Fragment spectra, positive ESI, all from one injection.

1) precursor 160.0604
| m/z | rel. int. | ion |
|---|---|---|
| 60.0443 | 91 | C2H6NO+ |
| 68.0493 | 999 | C4H6N+ (C2H4O4 lost) |
| 72.0442 | 512 | C3H6NO+ (C3H4O3 lost) |
| 73.0476 | 228 |  |
| 83.0603 | 335 |  |
| 84.0443 | 318 | C4H6NO+ (C2H4O3 lost) |
| 84.0574 | 88 |  |
| 84.0636 | 588 |  |
| 85.0477 | 249 |  |
| 96.0444 | 255 | C5H6NO+ (CH2O2 + H2O lost) |
| 100.0393 | 351 | C4H6NO2+ (C2H4O2 lost) |
| 113.0710 | 125 |  |
| 114.0551 | 208 | C5H8NO2+ (CH2O2 lost) |
| 114.0745 | 564 |  |
Annotation: Composition C6H10NO4+; not identified further. (p = 0.99). Observed at 50 s.

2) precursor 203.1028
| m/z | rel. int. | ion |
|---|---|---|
| 68.0492 | 82 | C4H6N+ |
| 70.0649 | 355 | C4H8N+ |
| 71.0601 | 65 | C3H7N2+ |
| 72.0441 | 207 | C3H6NO+ |
| 72.0805 | 70 | C4H10N+ |
| 86.0836 | 142 |  |
| 87.0914 | 83 | C4H11N2+ |
| 100.0391 | 999 | C4H6NO2+ |
| 100.0755 | 173 | C5H10NO+ |
| 113.1071 | 177 | C6H13N2+ (C2H2O4 lost) |
| 114.0548 | 333 | C5H8NO2+ (C3H7NO2 lost) |
| 114.0911 | 100 | C6H12NO+ (C2H3NO3 lost) |
| 142.0498 | 150 | C6H8NO3+ (C2H7NO lost) |
| 160.0603 | 209 | C6H10NO4+ (C2H5N lost) |
Annotation: Composition C8H15N2O4+; not identified further. Class: Carboxylic acids and derivatives. (p = 0.98). Observed at 49 s.

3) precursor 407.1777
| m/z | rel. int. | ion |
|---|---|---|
| 100.0393 | 125 | C4H6NO2+ |
| 102.0548 | 138 | C4H8NO2+ |
| 130.0498 | 412 | C5H8NO3+ |
| 143.0816 | 132 | C6H11N2O2+ |
| 148.0603 | 147 | C5H10NO4+ |
| 159.0763 | 900 | C6H11N2O3+ |
| 160.0603 | 999 | C6H10NO4+ |
| 171.0765 | 457 | C7H11N2O3+ |
| 173.0921 | 906 | C7H13N2O3+ |
| 189.0870 | 101 | C7H13N2O4+ |
| 198.1233 | 79 | C9H16N3O2+ |
| 224.1027 | 86 | C10H14N3O3+ |
| 230.1135 | 173 | C9H16N3O4+ |
| 242.1134 | 302 | C10H16N3O4+ |
Annotation: C15H27N4O9+; most likely C15H26N4O9 as [M+H]+. No structure assigned. Class: Carboxylic acids and derivatives. (p = 0.96). Observed at 48 s.
Possible structures for C15H26N4O9 [M+H]+ (probability): CNC(=O)CN(CCN(CCN(CC(=O)O)CC(=O)O)CC(=O)O)CC(=O)O, p=0.11; something else, p=0.89

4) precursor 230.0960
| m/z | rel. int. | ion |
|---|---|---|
| 58.9948 | 20 |  |
| 60.0805 | 444 | C3H10N+ protonated trimethylamine |
| 67.0414 | 21 |  |
| 68.0492 | 96 | C4H6N+ |
| 69.0570 | 111 |  |
| 83.0600 | 15 | C4H7N2+ |
| 84.0441 | 13 |  |
| 86.0056 | 40 | C3H4NS+ |
| 94.0523 | 11 |  |
| 100.0213 | 94 | C4H6NS+ |
| 127.0322 | 999 | C5H7N2S+ |
| 138.0219 | 18 |  |
| 143.0273 | 18 | C5H7N2OS+ (C4H9NO lost) |
| 186.1060 | 109 | C8H16N3S+ (CO2 lost) |
Annotation: [M+H]+, C9H15N3O2S, C[N+](C)(C)C(Cc1c[nH]c(=S)[nH]1)C(=O)[O-], Ergothioneine [level 2]. Belongs to Organic acids and derivatives / Carboxylic acids and derivatives. Observed at 51 s.

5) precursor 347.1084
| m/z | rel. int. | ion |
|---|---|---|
| 72.0804 | 89 | C4H10N+ |
| 98.0836 | 40 |  |
| 100.0390 | 368 | C4H6NO2+ |
| 114.0547 | 197 | C5H8NO2+ |
| 115.0500 | 42 | C4H7N2O2+ |
| 116.0704 | 92 | C5H10NO2+ |
| 132.0653 | 40 | C5H10NO3+ |
| 141.1384 | 48 |  |
| 142.0498 | 318 | C6H8NO3+ |
| 160.0603 | 999 | C6H10NO4+ |
| 229.1186 | 45 | C10H17N2O4+ |
| 231.1344 | 33 |  |
| 275.1256 | 33 |  |
| 319.1149 | 77 |  |
Annotation: Ion formula probably C13H19N2O9+. (p = 0.56). Observed at 54 s.

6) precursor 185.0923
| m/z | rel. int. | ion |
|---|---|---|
| 56.0493 | 97 | C3H6N+ |
| 60.0441 | 204 | C2H6NO+ |
| 68.0492 | 305 | C4H6N+ |
| 70.0648 | 999 | C4H8N+ |
| 72.0440 | 129 | C3H6NO+ |
| 72.9369 | 83 |  |
| 84.0442 | 112 | C4H6NO+ |
| 86.0597 | 687 | C4H8NO+ (C4H5NO2 lost) |
| 86.0962 | 165 | C5H12N+ (C3HNO3 lost) |
| 94.0649 | 105 | C6H8N+ (C2H5NO3 lost) |
| 98.0597 | 165 | C5H8NO+ (C3H5NO2 lost) |
| 114.0545 | 172 | C5H8NO2+ (C3H5NO lost) |
| 149.0705 | 86 | C8H9N2O+ (2 H2O lost) |
| 185.0930 | 102 | C8H13N2O3+ precursor |
Annotation: Composition C8H13N2O3+; not identified further. (p = 1.00). Observed at 69 s.

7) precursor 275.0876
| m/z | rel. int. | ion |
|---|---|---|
| 70.0649 | 130 | C4H8N+ |
| 99.0915 | 76 | C5H11N2+ |
| 100.0391 | 324 | C4H6NO2+ |
| 112.9996 | 103 |  |
| 113.1071 | 582 | C6H13N2+ |
| 114.0548 | 156 | C5H8NO2+ |
| 142.0499 | 149 | C6H8NO3+ |
| 143.0815 | 137 | C6H11N2O2+ |
| 160.0604 | 274 | C6H10NO4+ |
| 171.0766 | 125 | C7H11N2O3+ |
| 187.0714 | 447 | C7H11N2O4+ (C3H4O3 lost) |
| 197.0557 | 159 | C8H9N2O4+ (C2H6O3 lost) |
| 203.1028 | 168 | C8H15N2O4+ (C2O3 lost) |
| 215.0665 | 999 | C8H11N2O5+ (C2H4O2 lost) |
Annotation: C10H15N2O7+; most likely C10H14N2O7 as [M+H]+. No structure assigned. Class: Carboxylic acids and derivatives. (p = 0.99). Observed at 48 s.
Possible structures (probability): 2-[3-(carboxymethyl)-2-oxopiperazin-1-yl]butanedioic acid, O=C(O)CC1NCCN(C(CC(=O)O)C(=O)O)C1=O as [M+H]+, p=0.24; 2-(5-carboxy-7-oxo-1,4-diazepan-1-yl)butanedioic acid, O=C(O)CC(C(=O)O)N1CCNC(C(=O)O)CC1=O as [M+H]+, p=0.06; O=C(O)CC(C(=O)O)N1CCNC(=O)C1CC(=O)O as [M+H]+ (in silico), p=0.06; EDDS, O=C(O)CC(NCCNC(CC(=O)O)C(=O)O)C(=O)O as [M+H-H2O]+, p=0.05; something else, p=0.59

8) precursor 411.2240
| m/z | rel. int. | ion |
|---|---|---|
| 67.8831 | 34 |  |
| 70.0648 | 999 | C4H8N+ |
| 74.0596 | 90 | C3H8NO+ |
| 98.0600 | 58 | C5H8NO+ |
| 116.0704 | 165 | C5H10NO2+ |
| 126.0551 | 72 | C6H8NO2+ |
| 171.1128 | 595 | C8H15N2O2+ |
| 199.1076 | 205 | C9H15N2O3+ |
| 213.1235 | 810 | C10H17N2O3+ |
| 296.1619 | 41 |  |
| 310.1763 | 116 | C15H24N3O4+ |
| 313.0157 | 39 |  |
| 411.2267 | 46 | C19H31N4O6+ precursor |
Annotation: C19H31N4O6+; most likely C19H30N4O6 as [M+H]+. No structure assigned. Class: Polypeptides. (p = 1.00). Observed at 54 s.
Possible structures for C19H30N4O6 [M+H]+ (probability): CC(O)C(N)C(=O)N1CCCC1C(=O)N1CCCC1C(=O)N1CCCC1C(=O)O (in silico), p=0.22; something else, p=0.78

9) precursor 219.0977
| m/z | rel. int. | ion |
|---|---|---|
| 55.0541 | 152 | C4H7+ |
| 56.0493 | 125 | C3H6N+ |
| 58.0649 | 26 |  |
| 70.0649 | 48 | C4H8N+ |
| 72.0805 | 999 | C4H10N+ |
| 74.0598 | 251 | C3H8NO+ |
| 84.0442 | 632 | C4H6NO+ |
| 84.0805 | 59 | C5H10N+ |
| 86.0598 | 125 | C4H8NO+ |
| 86.0962 | 268 | C5H12N+ |
| 90.0547 | 171 | C3H8NO2+ |
| 102.0547 | 39 |  |
| 130.0497 | 95 | C5H8NO3+ (C3H7NO2 lost) |
| 156.0654 | 90 | C7H10NO3+ (CH5NO2 lost) |
Annotation: C8H15N2O5+; most likely C8H14N2O5 as [M+H]+. No structure assigned. Class: Carboxylic acids and derivatives. (p = 0.94). Observed at 52 s.

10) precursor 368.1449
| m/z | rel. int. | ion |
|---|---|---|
| 70.0650 | 26 |  |
| 88.0392 | 30 |  |
| 116.0341 | 35 |  |
| 120.0807 | 999 | C8H10N+ |
| 134.0448 | 33 |  |
| 134.0963 | 128 | C9H12N+ |
| 136.0762 | 18 |  |
| 138.0551 | 17 |  |
| 146.0452 | 20 |  |
| 175.0714 | 51 | C6H11N2O4+ |
| 204.0504 | 19 |  |
| 221.0772 | 193 | C7H13N2O6+ |
| 231.0616 | 46 | C8H11N2O6+ |
| 235.1082 | 63 | C12H15N2O3+ |
Annotation: C16H22N3O7+; most likely C16H21N3O7 as [M+H]+. No structure assigned. Class: Carboxylic acids and derivatives. (p = 0.99). Observed at 54 s.
Possible structures for C16H21N3O7 [M+H]+ (probability): Phe-Ser-Asp, NC(Cc1ccccc1)C(=O)NC(CO)C(=O)NC(CC(=O)O)C(=O)O, p=0.06; NC(Cc1ccccc1)C(=O)NC(CNC(CC(=O)O)C(=O)O)C(=O)O (in silico), p=0.05; something else, p=0.89

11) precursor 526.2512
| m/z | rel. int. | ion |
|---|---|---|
| 98.0600 | 71 | C5H8NO+ |
| 116.0699 | 85 | C5H10NO2+ |
| 126.0548 | 112 | C6H8NO2+ |
| 192.1616 | 44 |  |
| 195.1126 | 47 | C10H15N2O2+ |
| 197.9705 | 34 |  |
| 203.0163 | 36 |  |
| 213.1236 | 662 | C10H17N2O3+ |
| 296.1234 | 67 | C13H18N3O5+ |
| 310.1769 | 999 | C17H26O5+• |
| 446.2234 | 39 |  |
| 464.8603 | 37 |  |
Annotation: C23H36N5O9+; most likely C23H35N5O9 as [M+H]+. No structure assigned. Class: Polypeptides. (p = 1.00). Observed at 55 s.
Possible structures for C23H35N5O9 [M+H]+ (probability): CC(O)C(NC(=O)C(N)CC(=O)O)C(=O)N1CCCC1C(=O)N1CCCC1C(=O)N1CCCC1C(=O)O (in silico), p=0.07; NC(CCC(=O)O)C(=O)NC(CO)C(=O)N1CCCC1C(=O)N1CCCC1C(=O)N1CCCC1C(=O)O, p=0.03; NC(CO)C(=O)NC(CCC(=O)O)C(=O)N1CCCC1C(=O)N1CCCC1C(=O)N1CCCC1C(=O)O (in silico), p=0.03; something else, p=0.87

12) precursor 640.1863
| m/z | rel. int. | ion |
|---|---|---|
| 89.8697 | 40 |  |
| 93.0911 | 36 |  |
| 112.0511 | 999 |  |
| 152.0582 | 48 |  |
| 252.7613 | 47 |  |
| 266.1292 | 42 |  |
| 281.1145 | 43 | C11H22O6P+ |
| 291.1226 | 54 |  |
| 299.1263 | 154 |  |
| 317.1355 | 117 | C11H26O8P+ |
| 324.0587 | 84 | C9H15N3O8P+ |
| 399.3545 | 40 |  |
| 481.3947 | 41 |  |
Annotation: C22H35N5O15P+; most likely C22H34N5O15P as [M+H]+. No structure assigned. (p = 0.98). Observed at 51 s.
Possible structures for C22H34N5O15P [M+H]+ (probability): CMP-pseudaminic acid, CC(=O)NC(C(C)O)C1OC(OP(=O)(O)OCC2OC(n3ccc(N)nc3=O)C(O)C2O)(C(=O)O)CC(O)C1NC(C)=O, p=0.48; CC(=O)NC(C(C)O)C1OC(OC2C(O)C(COP(=O)(O)O)OC2n2ccc(N)nc2=O)(C(=O)O)CC(O)C1NC(C)=O, p=0.05; CC(=O)NC(C(C)O)C1OC(OC2C(COP(=O)(O)O)OC(n3ccc(N)nc3=O)C2O)(C(=O)O)CC(O)C1NC(C)=O, p=0.03; something else, p=0.44

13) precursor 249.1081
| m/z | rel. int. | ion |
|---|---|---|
| 56.0493 | 942 | C3H6N+ |
| 74.0598 | 948 | C3H8NO+ |
| 84.0442 | 999 | C4H6NO+ |
| 102.0548 | 495 | C4H8NO2+ |
| 115.0626 | 259 |  |
| 116.0704 | 782 | C5H10NO2+ |
| 120.0654 | 502 | C4H10NO3+ |
| 130.0497 | 268 | C5H8NO3+ |
| 134.0963 | 448 |  |
| 142.0499 | 582 | C6H8NO3+ |
| 146.0448 | 430 | C5H8NO4+ |
| 160.0605 | 432 | C6H10NO4+ (C3H7NO2 lost) |
| 171.0765 | 406 | C7H11N2O3+ (C2H6O3 lost) |
| 172.0605 | 528 | C7H10NO4+ (C2H7NO2 lost) |
Annotation: C9H17N2O6+; most likely C9H16N2O6 as [M+H]+. No structure assigned. Class: Carboxylic acids and derivatives. (p = 0.94). Observed at 53 s.

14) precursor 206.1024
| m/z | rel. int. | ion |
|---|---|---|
| 58.0650 | 274 | C3H8N+ |
| 59.0728 | 146 |  |
| 60.0806 | 684 | C3H10N+ |
| 61.0839 | 111 |  |
| 68.0492 | 999 | C4H6N+ |
| 84.0442 | 779 | C4H6NO+ |
| 85.0282 | 173 | C4H5O2+ |
| 96.0442 | 545 | C5H6NO+ |
| 101.0232 | 203 | C4H5O3+ |
| 114.0548 | 908 | C5H8NO2+ (C3H8O3 lost) |
| 118.0861 | 263 | C5H12NO2+ (C3H4O3 lost) |
| 142.0499 | 480 | C6H8NO3+ (C2H8O2 lost) |
| 146.0448 | 118 | C5H8NO4+ (C3H8O lost) |
| 147.0483 | 159 |  |
Annotation: Composition C8H16NO5+; not identified further. (p = 0.96). Observed at 51 s.

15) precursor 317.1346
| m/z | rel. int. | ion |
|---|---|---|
| 70.0649 | 258 | C4H8N+ |
| 82.0650 | 159 | C5H8N+ |
| 84.0442 | 642 | C4H6NO+ |
| 84.0806 | 999 | C5H10N+ |
| 98.0599 | 236 | C5H8NO+ |
| 110.0599 | 196 | C6H8NO+ |
| 114.0549 | 889 | C5H8NO2+ |
| 124.0393 | 164 | C6H6NO2+ |
| 128.0706 | 176 | C6H10NO2+ |
| 129.1022 | 808 | C6H13N2O+ |
| 134.0600 | 454 | C8H8NO+ |
| 135.0442 | 174 | C8H7O2+ |
| 142.0500 | 939 | C6H8NO3+ |
| 180.0659 | 188 | C9H10NO3+ |
Annotation: C13H21N2O7+; most likely C13H20N2O7 as [M+H]+. No structure assigned. Class: Carboxylic acids and derivatives. (p = 0.90). Observed at 51 s.

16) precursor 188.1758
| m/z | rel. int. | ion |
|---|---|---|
| 58.0653 | 167 | C3H8N+ |
| 72.0446 | 28 | C3H6NO+ |
| 72.0810 | 999 | C4H10N+ (piece *CCCCN) |
| 84.0811 | 89 | C5H10N+ |
| 100.0761 | 569 | C5H10NO+ (piece *CCCNC(C)=O) |
| 112.1126 | 81 | C7H14N+ (C2H8N2O lost) |
| 114.0919 | 149 | C6H12NO+ (C3H10N2 lost) |
| 117.1027 | 13 | C5H13N2O+ (piece *NCCCNC(C)=O) |
| 131.1181 | 21 | C6H15N2O+ (piece *CNCCCNC(C)=O) |
| 171.1504 | 97 |  |
| 188.1770 | 48 | C9H22N3O+ precursor |
Annotation: Neutral formula C9H21N3O ([M+H]+); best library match N1-Acetylspermidine, SMILES CC(=O)NCCCNCCCCN. Belongs to Carboximidic acids and derivatives. Observed at 44 s.

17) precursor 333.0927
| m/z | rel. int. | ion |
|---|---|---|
| 70.0649 | 94 | C4H8N+ |
| 82.0649 | 64 | C5H8N+ |
| 84.0806 | 124 | C5H10N+ |
| 100.0391 | 595 | C4H6NO2+ |
| 114.0549 | 251 | C5H8NO2+ |
| 116.0705 | 81 | C5H10NO2+ |
| 127.1228 | 152 |  |
| 132.0654 | 69 | C5H10NO3+ |
| 142.0499 | 320 | C6H8NO3+ |
| 160.0604 | 999 | C6H10NO4+ |
| 188.0792 | 68 |  |
| 215.1031 | 160 | C9H15N2O4+ |
| 217.1188 | 178 | C9H17N2O4+ |
| 259.0930 | 94 | C10H15N2O6+ (C2H2O3 lost) |
Annotation: C12H17N2O9+; most likely C12H16N2O9 as [M+H]+. No structure assigned. (p = 0.78). Observed at 52 s.
Possible structures for C12H16N2O9 [M+H]+ (probability): O=C(O)CC(C(=O)O)N1CCN(C(CC(=O)O)C(=O)O)C(=O)C1 (in silico), p=0.20; something else, p=0.80

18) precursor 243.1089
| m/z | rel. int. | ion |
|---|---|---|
| 83.0600 | 341 | C4H7N2+ |
| 84.0804 | 159 | C5H10N+ |
| 95.0600 | 999 | C5H7N2+ |
| 107.0600 | 99 | C6H7N2+ |
| 109.0757 | 49 | C6H9N2+ |
| 110.0710 | 277 | C5H8N3+ |
| 119.0601 | 56 | C7H7N2+ |
| 124.0866 | 512 | C6H10N3+ |
| 136.0868 | 494 | C7H10N3+ |
| 153.1133 | 54 | C7H13N4+ (C2H2O4 lost) |
| 156.0766 | 59 | C6H10N3O2+ (C3H5NO2 lost) |
| 168.0768 | 58 | C7H10N3O2+ (C2H5NO2 lost) |
| 197.1032 | 193 | C8H13N4O2+ (CH2O2 lost) |
| 225.0986 | 52 | C9H13N4O3+ (H2O lost) |
Annotation: Composition C9H15N4O4+; not identified further. Class: Carboxylic acids and derivatives. (p = 1.00). Observed at 67 s.

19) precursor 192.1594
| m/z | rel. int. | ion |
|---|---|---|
| 55.0540 | 107 | C4H7+ |
| 55.9341 | 135 |  |
| 56.0492 | 140 | C3H6N+ |
| 58.0648 | 83 | C3H8N+ |
| 59.0488 | 405 | C3H7O+ |
| 70.0647 | 108 | C4H8N+ |
| 81.0695 | 107 | C6H9+ |
| 96.0805 | 66 | C6H10N+ (C3H12O3 lost) |
| 98.0961 | 999 | C6H12N+ (C3H10O3 lost) |
| 114.0910 | 59 | C6H12NO+ (C3H10O2 lost) |
| 116.1067 | 186 | C6H14NO+ (C3H8O2 lost) |
| 156.1381 | 169 | C9H18NO+ (2 H2O lost) |
| 174.1489 | 315 | C9H20NO2+ (H2O lost) |
| 192.1595 | 143 | C9H22NO3+ precursor |
Annotation: Putatively Triisopropanolamine (C9H21NO3, [M+H]+): CC(O)CN(CC(C)O)CC(C)O. Observed at 66 s.

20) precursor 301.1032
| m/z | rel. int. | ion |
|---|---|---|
| 70.0648 | 999 | C4H8N+ |
| 82.0648 | 365 | C5H8N+ |
| 84.0441 | 278 | C4H6NO+ |
| 84.0805 | 515 | C5H10N+ |
| 85.0281 | 214 | C4H5O2+ |
| 110.0709 | 163 |  |
| 116.0704 | 281 | C5H10NO2+ |
| 128.0704 | 405 | C6H10NO2+ |
| 153.0657 | 200 | C7H9N2O2+ |
| 156.0653 | 196 | C7H10NO3+ |
| 171.0764 | 235 | C7H11N2O3+ |
| 193.0971 | 200 | C10H13N2O2+ |
| 255.0976 | 366 | C11H15N2O5+ (CH2O2 lost) |
| 301.1032 | 153 | C12H17N2O7+ precursor |
Annotation: Composition C12H17N2O7+; not identified further. Class: Carboxylic acids and derivatives. (p = 0.99). Observed at 52 s.
Possible structures for C12H16N2O7 [M+H]+ (probability): O=C(O)CCC(NC(=O)C1=NC(C(=O)O)CCC1)C(=O)O (in silico), p=0.19; something else, p=0.81

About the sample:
Organism: Amycolatopsis japonicum
Acquired on: Orbitrap ID-X
Preparation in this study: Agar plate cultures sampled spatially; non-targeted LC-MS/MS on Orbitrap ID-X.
Setting: agar plate
Study: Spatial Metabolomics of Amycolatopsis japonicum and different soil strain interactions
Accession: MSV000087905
